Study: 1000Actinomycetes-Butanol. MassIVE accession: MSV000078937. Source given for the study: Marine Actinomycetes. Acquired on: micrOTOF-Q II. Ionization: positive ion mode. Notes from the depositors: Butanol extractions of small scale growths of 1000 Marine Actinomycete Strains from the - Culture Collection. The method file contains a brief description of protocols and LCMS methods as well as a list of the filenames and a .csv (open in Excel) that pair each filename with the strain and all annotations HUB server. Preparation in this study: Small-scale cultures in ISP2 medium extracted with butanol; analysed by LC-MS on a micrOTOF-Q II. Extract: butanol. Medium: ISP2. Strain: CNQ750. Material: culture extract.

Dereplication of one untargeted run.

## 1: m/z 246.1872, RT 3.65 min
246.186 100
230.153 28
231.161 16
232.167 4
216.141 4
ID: Composition C16H24NO+; not identified further.
Peak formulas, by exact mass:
m/z 230.153 C15H20NO+
m/z 246.186 C16H24NO+ precursor
Possible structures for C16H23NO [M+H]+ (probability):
5,7-ditert-butyl-2-methyl-1,3-benzoxazole, Cc1nc2cc(C(C)(C)C)cc(C(C)(C)C)c2o1: 0.21
something else: 0.79

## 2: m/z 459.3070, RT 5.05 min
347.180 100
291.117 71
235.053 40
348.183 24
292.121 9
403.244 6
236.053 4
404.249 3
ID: Ion C28H44O3P+, likely [M+H]+ of C28H43O3P; structure open. Class: Benzene and substituted derivatives.
Peak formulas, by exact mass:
m/z 291.117 C16H20O3P+
m/z 347.180 C20H28O3P+
m/z 403.244 C24H36O3P+
Possible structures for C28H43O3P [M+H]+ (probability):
bis(2,4-ditert-butylphenyl) hydrogen phosphite, CC(C)(C)c1ccc(OP(O)Oc2ccc(C(C)(C)C)cc2C(C)(C)C)c(C(C)(C)C)c1: 0.49
bis(3,5-ditert-butylphenyl) hydrogen phosphite, CC(C)(C)c1cc(OP(O)Oc2cc(C(C)(C)C)cc(C(C)(C)C)c2)cc(C(C)(C)C)c1: 0.03
bis(3,4-ditert-butylphenyl) hydrogen phosphite, CC(C)(C)c1ccc(OP(O)Oc2ccc(C(C)(C)C)c(C(C)(C)C)c2)cc1C(C)(C)C: 0.03
something else: 0.45
